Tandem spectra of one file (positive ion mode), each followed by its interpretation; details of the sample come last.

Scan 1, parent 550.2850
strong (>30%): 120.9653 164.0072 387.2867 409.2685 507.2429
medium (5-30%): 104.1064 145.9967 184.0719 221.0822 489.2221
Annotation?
Ion formula C27H46NNaO7P+; adduct and structure open. (p = 0.96). Eluted at 1005 s.
Assigned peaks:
104.1064 C5H14NO+
145.9967 C2H6NNaO3P+
164.0072 C2H8NNaO4P+
387.2867 C25H39O3+
409.2685 C25H38NaO3+
507.2429 C25H41NaO7P+ (C2H5N lost)

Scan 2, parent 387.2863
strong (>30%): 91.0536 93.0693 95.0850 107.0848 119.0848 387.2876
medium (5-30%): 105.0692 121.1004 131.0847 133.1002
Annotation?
Ion formula C25H39O3+; adduct and structure open. (p = 0.99) May be an in-source fragment of scan 1. Eluted at 1001 s.
Assigned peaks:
91.0536 C7H7+
93.0693 C7H9+
95.0850 C7H11+
105.0692 C8H9+
107.0848 C8H11+
119.0848 C9H11+
121.1004 C9H13+
131.0847 C10H11+
133.1002 C10H13+
387.2876 C25H39O3+ (precursor)

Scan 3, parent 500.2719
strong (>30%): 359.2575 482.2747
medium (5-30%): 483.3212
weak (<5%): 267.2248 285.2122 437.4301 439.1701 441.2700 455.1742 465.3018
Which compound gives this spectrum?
Fragments are those of a lysophosphatidylethanolamine. Mass fits LPE 20:5, C25H42NO7P, as [M+H]+. Eluted at 831 s.

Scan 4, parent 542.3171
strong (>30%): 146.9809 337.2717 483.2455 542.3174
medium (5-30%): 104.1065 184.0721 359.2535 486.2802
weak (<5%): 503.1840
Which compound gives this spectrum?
C26H50NNaO7P+; most likely C26H50NO7P as [M+Na]+. No structure assigned. (p = 0.96). Eluted at 903 s.
Assigned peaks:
104.1065 C5H14NO+
146.9809 C2H5NaO4P+
337.2717 C21H37O3+
359.2535 C21H36NaO3+
483.2455 C23H41NaO7P+ (C3H9N lost)
542.3174 C26H50NNaO7P+ (precursor)

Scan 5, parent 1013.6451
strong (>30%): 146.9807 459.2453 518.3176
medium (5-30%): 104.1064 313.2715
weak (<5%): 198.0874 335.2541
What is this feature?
Ion formula C48H100N2NaO14P2+; adduct and structure open. Class: Glycerophospholipids. (p = 0.99). Eluted at 1049 s.
Assigned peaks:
104.1064 C5H14NO+
146.9807 C2H5NaO4P+
518.3176 C24H50NNaO7P+

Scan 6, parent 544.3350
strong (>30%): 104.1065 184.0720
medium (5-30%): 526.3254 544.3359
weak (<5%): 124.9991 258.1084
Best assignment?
lysophosphatidylcholine; LPC 20:4; C28H50NO7P; [M+H]+. Eluted at 971 s.
Assigned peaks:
104.1065 C5H14NO+
184.0720 C5H15NO4P+
526.3254 C28H49NO6P+ (H2O lost)
544.3359 C28H51NO7P+ (precursor)

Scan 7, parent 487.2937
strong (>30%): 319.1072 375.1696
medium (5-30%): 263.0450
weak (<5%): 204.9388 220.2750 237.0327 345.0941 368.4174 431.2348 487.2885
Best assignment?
C29H44O4P+; most likely C29H43O4P as [M+H]+. No structure assigned. (p = 0.94). Eluted at 776 s.
Candidates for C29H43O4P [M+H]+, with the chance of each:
CC(C)(C)c1cc2c(c(C(C)(C)C)c1)OP(=O)(O)Oc1c(cc(C(C)(C)C)cc1C(C)(C)C)C2 (33%)
CC(C)(C)c1ccc2c(C(C)(C)C)c1Cc1c(C(C)(C)C)ccc(c1C(C)(C)C)OP(=O)(O)O2 (4%)
COP1(=O)Oc2c(cc(C(C)(C)C)cc2C(C)(C)C)-c2cc(C(C)(C)C)cc(C(C)(C)C)c2O1 (4%)
CC(C)(C)c1cc2c(c(C(C)(C)C)c1)Cc1c(cc(C(C)(C)C)cc1C(C)(C)C)OP(=O)(O)O2 (4%)
none of these (55%)
Assigned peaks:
263.0450 C13H12O4P+
319.1072 C17H20O4P+
375.1696 C21H28O4P+
487.2885 C29H44O4P+ (precursor)

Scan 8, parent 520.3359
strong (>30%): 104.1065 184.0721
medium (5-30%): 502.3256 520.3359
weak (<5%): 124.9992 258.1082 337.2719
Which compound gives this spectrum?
[M+H]+ of LPC 18:2, C26H50NO7P (rule-based lipid annotation). Eluted at 962 s.
Assigned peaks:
104.1065 C5H14NO+
184.0721 C5H15NO4P+
502.3256 C26H49NO6P+ (H2O lost)
520.3359 C26H51NO7P+ (precursor)

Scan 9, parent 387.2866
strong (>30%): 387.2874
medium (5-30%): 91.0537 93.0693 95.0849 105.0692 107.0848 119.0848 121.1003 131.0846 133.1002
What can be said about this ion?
Ion formula C25H39O3+; adduct and structure open. (p = 0.99). Eluted at 789 s.
Assigned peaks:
91.0537 C7H7+
93.0693 C7H9+
95.0849 C7H11+
105.0692 C8H9+
107.0848 C8H11+
119.0848 C9H11+
121.1003 C9H13+
131.0846 C10H11+
133.1002 C10H13+
387.2874 C25H39O3+ (precursor)

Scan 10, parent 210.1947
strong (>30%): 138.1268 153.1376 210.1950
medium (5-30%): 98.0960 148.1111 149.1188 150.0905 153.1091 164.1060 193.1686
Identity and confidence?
C12H24N3+; most likely C12H23N3 as [M+H]+. No structure assigned. (p = 0.84). Eluted at 1031 s.
Assigned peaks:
98.0960 C6H12N+
138.1268 C9H16N+ (C3H8N2 lost)
149.1188 C10H15N+•
153.1376 C9H17N2+ (C3H7N lost)
193.1686 C12H21N2+ (NH3 lost)
210.1950 C12H24N3+ (precursor)

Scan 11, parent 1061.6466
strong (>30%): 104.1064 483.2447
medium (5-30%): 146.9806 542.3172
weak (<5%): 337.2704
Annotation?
Ion formula C52H100N2NaO14P2+; adduct and structure open. Class: Glycerophospholipids. (p = 0.91). Eluted at 989 s.
Assigned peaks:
104.1064 C5H14NO+
146.9806 C2H5NaO4P+

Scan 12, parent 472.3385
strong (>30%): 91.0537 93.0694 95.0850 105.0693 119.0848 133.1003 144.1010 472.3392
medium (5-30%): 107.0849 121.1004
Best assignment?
Ion formula C29H46NO4+; adduct and structure open. (p = 0.98). Eluted at 905 s.
Assigned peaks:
91.0537 C7H7+
93.0694 C7H9+
95.0850 C7H11+
105.0693 C8H9+
107.0849 C8H11+
119.0848 C9H11+
121.1004 C9H13+
133.1003 C10H13+
144.1010 C7H14NO2+
472.3392 C29H46NO4+ (precursor)

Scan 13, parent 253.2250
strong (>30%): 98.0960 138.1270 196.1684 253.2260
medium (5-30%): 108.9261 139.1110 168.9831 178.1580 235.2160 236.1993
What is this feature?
Ion formula C15H29N2O+; adduct and structure open. (p = 0.99). Eluted at 784 s.
Assigned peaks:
98.0960 C6H12N+
138.1270 C9H16N+
139.1110 C9H15O+
178.1580 C12H20N+ (C3H9NO lost)
196.1684 C12H22NO+ (C3H7N lost)
235.2160 C15H27N2+ (H2O lost)
236.1993 C15H26NO+ (NH3 lost)
253.2260 C15H29N2O+ (precursor)

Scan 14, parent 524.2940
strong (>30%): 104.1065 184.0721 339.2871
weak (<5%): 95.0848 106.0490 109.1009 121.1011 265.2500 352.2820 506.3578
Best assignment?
Lipid LPS 18:1 (C24H46NO9P, [M+H]+); chains and positions are not fixed. (p = 0.96). Eluted at 871 s.
Assigned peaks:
104.1065 C5H14NO+
184.0721 C5H15NO4P+
265.2500 C18H33O+
339.2871 C21H39O3+

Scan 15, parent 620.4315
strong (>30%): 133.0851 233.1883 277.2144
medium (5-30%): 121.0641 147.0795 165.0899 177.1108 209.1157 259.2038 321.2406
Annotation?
C32H62NO10+; most likely C32H58O10 as [M+NH4]+. No structure assigned. Class: Benzene and substituted derivatives. (p = 1.00). Eluted at 771 s.
Candidates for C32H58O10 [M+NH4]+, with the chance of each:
Igepal CA, CC(C)(C)CC(C)(C)c1ccc(OCCOCCOCCOCCOCCOCCOCCOCCOCCO)cc1 (44%)
CCCCCCCCc1ccc(OCCOCCOCCOCCOCCOCCOCCOCCOCCO)cc1 (14%)
none of these (42%)
Assigned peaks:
121.0641 C8H9O+
133.0851 C6H13O3+
147.0795 C10H11O+
165.0899 C10H13O2+
177.1108 C8H17O4+
209.1157 C12H17O3+
233.1883 C16H25O+
259.2038 C18H27O+
277.2144 C18H29O2+
321.2406 C20H33O3+

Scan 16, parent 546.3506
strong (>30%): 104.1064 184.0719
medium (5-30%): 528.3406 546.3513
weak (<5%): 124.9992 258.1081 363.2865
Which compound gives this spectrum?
Lipid: LPC 20:3 (C28H52NO7P, [M+H]+). Double-bond position and branching are not determined. Eluted at 1074 s.
Assigned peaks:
104.1064 C5H14NO+
184.0719 C5H15NO4P+
528.3406 C28H51NO6P+ (H2O lost)
546.3513 C28H53NO7P+ (precursor)

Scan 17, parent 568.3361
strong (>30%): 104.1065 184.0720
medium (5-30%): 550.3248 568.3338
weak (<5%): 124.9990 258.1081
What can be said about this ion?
Lipid: LPC 22:6 (C30H50NO7P, [M+H]+). Eluted at 982 s.
Assigned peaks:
104.1065 C5H14NO+
184.0720 C5H15NO4P+
550.3248 C30H49NO6P+ (H2O lost)
568.3338 C30H51NO7P+ (precursor)

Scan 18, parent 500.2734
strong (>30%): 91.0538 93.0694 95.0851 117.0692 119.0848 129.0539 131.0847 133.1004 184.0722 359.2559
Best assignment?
Ion formula C25H43NO7P+; adduct and structure open. (p = 1.00). Eluted at 754 s.
Assigned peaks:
91.0538 C7H7+
93.0694 C7H9+
95.0851 C7H11+
117.0692 C9H9+
119.0848 C9H11+
129.0539 C6H9O3+
131.0847 C10H11+
133.1004 C10H13+
184.0722 C5H15NO4P+
359.2559 C23H35O3+

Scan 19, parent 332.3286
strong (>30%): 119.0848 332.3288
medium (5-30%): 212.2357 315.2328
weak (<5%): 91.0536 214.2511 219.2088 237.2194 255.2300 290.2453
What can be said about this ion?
Ion formula C23H42N+; adduct and structure open. Class: Benzene and substituted derivatives. (p = 1.00). Eluted at 1022 s.
Assigned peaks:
119.0848 C9H11+
212.2357 C14H30N+
214.2511 C14H32N+
332.3288 C23H42N+ (precursor)

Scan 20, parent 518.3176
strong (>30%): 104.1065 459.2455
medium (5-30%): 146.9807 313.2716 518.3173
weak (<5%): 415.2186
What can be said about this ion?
Lipid LPC 16:0 (C24H50NO7P, [M+Na]+); chains and positions are not fixed. (p = 0.97). Eluted at 1094 s.
Assigned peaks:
104.1065 C5H14NO+
146.9807 C2H5NaO4P+
313.2716 C19H37O3+
459.2455 C21H41NaO7P+ (C3H9N lost)
518.3173 C24H50NNaO7P+ (precursor)

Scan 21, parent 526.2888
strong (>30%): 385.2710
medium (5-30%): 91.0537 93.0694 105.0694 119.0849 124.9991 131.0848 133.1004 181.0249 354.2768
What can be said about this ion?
Lipid: LPE 22:6 (C27H44NO7P, [M+H]+). Double-bond position and branching are not determined. Eluted at 948 s.
Assigned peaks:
91.0537 C7H7+
93.0694 C7H9+
105.0694 C8H9+
119.0849 C9H11+
131.0848 C10H11+
133.1004 C10H13+
181.0249 C5H10O5P+
354.2768 C24H36NO+
385.2710 C25H37O3+

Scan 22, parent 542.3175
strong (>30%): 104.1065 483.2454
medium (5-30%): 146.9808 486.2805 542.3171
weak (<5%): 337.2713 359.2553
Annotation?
C26H50NNaO7P+; most likely C26H50NO7P as [M+Na]+. No structure assigned. (p = 0.98). Eluted at 968 s.
Assigned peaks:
104.1065 C5H14NO+
146.9808 C2H5NaO4P+
483.2454 C23H41NaO7P+ (C3H9N lost)
542.3171 C26H50NNaO7P+ (precursor)

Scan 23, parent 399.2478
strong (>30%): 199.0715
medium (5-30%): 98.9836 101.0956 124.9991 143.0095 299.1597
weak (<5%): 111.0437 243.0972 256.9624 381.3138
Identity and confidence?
Tentative: Tri(butoxyethyl)phosphate (C18H39O7P, [M+H]+), CCCCOCCOP(=O)(OCCOCCCC)OCCOCCCC, or a close isomer. Eluted at 750 s.
Assigned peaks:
98.9836 H4O4P+
101.0956 C6H13O+
124.9991 C2H6O4P+
143.0095 C2H8O5P+
199.0715 C6H16O5P+
243.0972 C8H20O6P+
299.1597 C12H28O6P+

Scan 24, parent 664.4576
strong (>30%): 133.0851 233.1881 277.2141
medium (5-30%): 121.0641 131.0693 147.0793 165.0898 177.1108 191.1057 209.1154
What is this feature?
C34H66NO11+; most likely C34H62O11 as [M+NH4]+. No structure assigned. Class: Benzene and substituted derivatives. (p = 0.97). Eluted at 758 s.
Candidates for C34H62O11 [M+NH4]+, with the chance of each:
Oxtoxynol-10, CC(C)(C)CC(C)(C)c1ccc(OCCOCCOCCOCCOCCOCCOCCOCCOCCOCCO)cc1 (47%)
CCCCCCCCc1ccc(OCCOCCOCCOCCOCCOCCOCCOCCOCCOCCO)cc1 (9%)
CCCCCC(C)(C)c1ccc(OCCOCCOCCOCCOCCOCCOCCOCCOCCOCCO)cc1 (3%)
none of these (41%)
Assigned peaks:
121.0641 C8H9O+
131.0693 C6H11O3+
133.0851 C6H13O3+
147.0793 C10H11O+
165.0898 C10H13O2+
177.1108 C8H17O4+
191.1057 C12H15O2+
209.1154 C12H17O3+
233.1881 C16H25O+
277.2141 C18H29O2+

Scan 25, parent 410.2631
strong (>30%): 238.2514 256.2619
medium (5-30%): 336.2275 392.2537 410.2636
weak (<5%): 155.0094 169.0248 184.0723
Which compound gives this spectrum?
Lipid LPE O-14:1 (C19H40NO6P, [M+H]+); chains and positions are not fixed. (p = 0.92). Eluted at 957 s.
Assigned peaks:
238.2514 C16H32N+
256.2619 C16H34NO+
336.2275 C16H35NO4P+ (C3H6O2 lost)
392.2537 C19H39NO5P+ (H2O lost)
410.2636 C19H41NO6P+ (precursor)

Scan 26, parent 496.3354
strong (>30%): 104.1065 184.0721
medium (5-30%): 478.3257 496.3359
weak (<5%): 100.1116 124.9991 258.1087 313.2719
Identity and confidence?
Fragments are those of a lysophosphatidylcholine. Mass fits LPC 16:0, C24H50NO7P, as [M+H]+. Eluted at 1000 s.
Assigned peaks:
104.1065 C5H14NO+
184.0721 C5H15NO4P+
478.3257 C24H49NO6P+ (H2O lost)
496.3359 C24H51NO7P+ (precursor)

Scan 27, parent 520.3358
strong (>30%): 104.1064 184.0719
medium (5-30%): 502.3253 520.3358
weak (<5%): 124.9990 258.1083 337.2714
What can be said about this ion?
[M+H]+ of LPC 18:2, C26H50NO7P (rule-based lipid annotation). The chain is known only by its carbons and double bonds. Eluted at 1024 s.
Assigned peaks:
104.1064 C5H14NO+
184.0719 C5H15NO4P+
502.3253 C26H49NO6P+ (H2O lost)
520.3358 C26H51NO7P+ (precursor)

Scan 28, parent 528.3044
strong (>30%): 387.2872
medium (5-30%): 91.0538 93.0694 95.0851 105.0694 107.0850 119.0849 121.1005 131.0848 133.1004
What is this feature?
Level 3: LPE 22:5 | C27H46NO7P | [M+H]+. Eluted at 974 s.
Assigned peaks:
91.0538 C7H7+
93.0694 C7H9+
95.0851 C7H11+
105.0694 C8H9+
107.0850 C8H11+
119.0849 C9H11+
121.1005 C9H13+
131.0848 C10H11+
133.1004 C10H13+
387.2872 C25H39O3+

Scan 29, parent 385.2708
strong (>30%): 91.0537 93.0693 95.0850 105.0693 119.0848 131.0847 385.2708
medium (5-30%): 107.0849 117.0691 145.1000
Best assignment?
Ion formula C25H37O3+; adduct and structure open. (p = 1.00). Eluted at 718 s.
Assigned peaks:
91.0537 C7H7+
93.0693 C7H9+
95.0850 C7H11+
105.0693 C8H9+
107.0849 C8H11+
117.0691 C9H9+
119.0848 C9H11+
131.0847 C10H11+
145.1000 C11H13+
385.2708 C25H37O3+ (precursor)

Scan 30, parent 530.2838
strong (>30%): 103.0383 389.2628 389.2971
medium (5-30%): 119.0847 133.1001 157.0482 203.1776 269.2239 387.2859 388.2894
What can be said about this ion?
Ion formula C26H45NO8P+; adduct and structure open. Class: Glycerophospholipids. (p = 0.98). Eluted at 983 s.
Assigned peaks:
103.0383 C4H7O3+
119.0847 C9H11+
133.1001 C10H13+
157.0482 C7H9O4+
203.1776 C15H23+
269.2239 C20H29+
387.2859 C25H39O3+

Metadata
Organism: Mus musculus
Run details: material: lung; method: LC-MS/MS lipidomics, HSS T3 column, Velos Orbitrap, positive mode; strain: C57BL/6J
Dataset: Lipidomics reveals dramatic lipid compositional changes in the maturing postnatal lung
MassIVE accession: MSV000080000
